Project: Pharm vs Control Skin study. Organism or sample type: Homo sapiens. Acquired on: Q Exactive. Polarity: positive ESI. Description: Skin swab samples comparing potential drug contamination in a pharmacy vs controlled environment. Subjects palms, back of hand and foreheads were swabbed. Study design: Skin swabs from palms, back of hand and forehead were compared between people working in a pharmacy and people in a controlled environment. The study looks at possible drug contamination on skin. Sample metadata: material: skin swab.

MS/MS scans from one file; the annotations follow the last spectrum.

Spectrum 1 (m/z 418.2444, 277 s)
55.0551   13 C4H7+, 67.0547   7 C5H7+, 101.0599   27 C5H9O2+, 109.1019   14 C8H13+, 111.0442   58 C6H7O2+, 129.0548   70 C6H9O3+, 147.0652   22 C6H11O4+, 173.1183   10 C9H17O3+, 183.1020   30 C10H15O3+, 201.1122   100 C10H17O4+, 229.1434   26 C12H21O4+, 329.1613   11, 383.2441   13, 401.2189   14
Spectrum 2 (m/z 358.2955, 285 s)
57.0704   9 C4H9+, 60.0813   11 C3H10N+, 71.0493   4, 71.0860   5 C5H11+, 83.0856   4 C6H11+, 85.0286   100 C4H5O2+, 85.1015   4 C6H13+, 99.0441   7 C5H7O2+, 189.0920   4, 225.1139   4, 228.2317   3, 299.2215   11 C17H31O4+, 358.2961   36 C20H40NO4+ precursor
Spectrum 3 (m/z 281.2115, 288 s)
67.0547   15 C5H7+, 71.0859   36 C5H11+, 79.0544   9 C6H7+, 81.0700   9 C6H9+, 93.0700   11 C7H9+, 95.0494   14 C6H7O+, 95.0857   11 C7H11+, 99.0804   16, 107.0854   9 C8H11+, 109.1014   12 C8H13+, 137.0964   12 C9H13O+, 151.1119   42 C10H15O+, 263.2008   66 C17H27O2+, 281.2114   100 C17H29O3+ precursor
Spectrum 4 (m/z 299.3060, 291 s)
55.0549   11 C4H7+, 57.0704   21 C4H9+, 67.0547   14 C5H7+, 69.0702   24 C5H9+, 71.0858   12 C5H11+, 81.0701   26 C6H9+, 83.0858   32 C6H11+, 95.0856   40 C7H11+, 97.1015   22 C7H13+, 109.1012   31 C8H13+, 111.1172   13 C8H15+, 268.2638   100 C17H34NO+, 282.2798   16 C18H36NO+, 299.3060   49 C18H39N2O+ precursor
Spectrum 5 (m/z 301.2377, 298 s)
57.0340   68 C3H5O+, 61.0289   20 C2H5O2+, 67.0547   7 C5H7+, 69.0707   4 C5H9+, 71.0856   4 C5H11+, 83.0857   8 C6H11+, 95.0858   7 C7H11+, 99.0445   8 C5H7O2+, 109.1015   6 C8H13+, 117.0547   100 C5H9O3+, 121.1023   6 C9H13+, 191.1791   5 C14H23+, 240.2326   19, 283.2824   14
Spectrum 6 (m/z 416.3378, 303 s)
60.0813   10 C3H10N+, 85.0286   100 C4H5O2+, 90.0505   4, 103.0398   5 C4H7O3+, 107.0858   4 C8H11+, 119.0856   13 C9H11+, 120.0894   10, 158.1291   4, 274.9663   4, 416.3376   49 C23H46NO5+ precursor
Spectrum 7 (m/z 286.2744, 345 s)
57.0704   8 C4H9+, 62.0605   100 C2H8NO+, 71.0859   7 C5H11+, 85.1012   4 C6H13+, 95.0856   5 C7H11+, 269.2484   11 C17H33O2+, 286.2744   17 C17H36NO2+ precursor
Spectrum 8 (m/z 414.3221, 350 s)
76.0760   5 C3H10NO+, 77.9906   4, 85.0287   14 C4H5O2+, 86.0604   6 C4H8NO+, 170.1176   4 C9H16NO2+, 188.1283   100 C9H18NO3+, 206.1388   12 C9H20NO4+, 311.9577   5, 311.9934   5
Spectrum 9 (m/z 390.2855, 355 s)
55.0549   11 C4H7+, 83.0858   18 C6H11+, 97.1013   49 C7H13+, 107.0858   26 C8H11+, 111.0806   7 C7H11O+, 125.0963   88 C8H13O+, 135.0804   26 C9H11O+, 139.0752   8 C8H11O2+, 153.0916   25 C9H13O2+, 157.1229   10 C9H17O2+, 171.1381   10 C10H19O2+, 199.1326   8 C11H19O3+, 203.1280   100 C10H19O4+, 217.1437   76 C11H21O4+
Spectrum 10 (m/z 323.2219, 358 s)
67.0547   21 C5H7+, 71.0859   28 C5H11+, 77.9936   13, 83.0857   16 C6H11+, 107.0855   26 C8H11+, 109.1013   21 C8H13+, 125.0961   16 C8H13O+, 151.1125   13 C10H15O+, 165.0910   61 C10H13O2+, 171.1015   15 C9H15O3+, 193.1226   100 C12H17O2+, 245.1906   24 C17H25O+, 291.1958   65 C18H27O3+, 311.9890   18
Spectrum 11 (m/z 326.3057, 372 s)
55.0550   4 C4H7+, 62.0605   100 C2H8NO+, 69.0705   5 C5H9+, 77.9899   10, 81.0700   5 C6H9+, 87.1157   4, 91.8926   5, 95.0858   7 C7H11+, 121.1017   5 C9H13+, 156.1008   4, 309.2794   9 C20H37O2+, 311.9367   7, 311.9749   13, 326.3071   24 C20H40NO2+ precursor

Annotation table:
1 (418.2444): The ion is C20H36NO8+.
2 (358.2955): Level 3: CAR 13:0 | C20H39NO4 | [M+H]+.
3 (281.2115): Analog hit: FA 18:2;O3 | [M+H-2H2O]+ | delta -12.0000 | -C. (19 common, 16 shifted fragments) That gives C17H29O3+. The link is tentative.
4 (299.3060): Ion C18H39N2O+, likely [M+H]+ of C18H38N2O; structure open. Estimated probability 0.99.
Possible structures for C18H38N2O [M+H]+ (probability): N-[3-(methylamino)propyl]tetradecanamide, CCCCCCCCCCCCCC(=O)NCCCNC (32%) | something else (68%)
5 (301.2377): Ion C17H33O4+, likely [M+H]+ of C17H32O4; structure open.
Possible structures for C17H32O4 [M+H]+ (probability): CCCCCCCCCCCC1OCC2OCC(O)C2O1 (12%) | CCCCCCCCCCCC1OCC(COC(C)=O)O1 (in silico) (4%) | something else (84%)
6 (416.3378): CAR 16:0;O, C23H45NO5, [M+H]+; acylcarnitine by its class-specific fragments.
7 (286.2744): Neutral formula C17H35NO2 ([M+H]+); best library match Pentadecanoyl Ethanolamide, SMILES C(CCCC)CCCCCCCCCC(=O)NCCO. In shorthand, NAE 15:0. The spectrum does not place double bonds or branches.
8 (414.3221): The ion is C23H44NO5+. Estimated probability 0.94.
9 (390.2855): Ion C20H40NO6+, likely [M+NH4]+ of C20H36O6; structure open. Likely class: Fatty Acyls. Estimated probability 0.93.
10 (323.2219): Ion C19H31O4+, likely [M+H]+ of C19H30O4; structure open.
11 (326.3057): [M+H]+ of NAE 18:1, C20H39NO2 (rule-based lipid annotation). Double-bond position and branching are not determined.
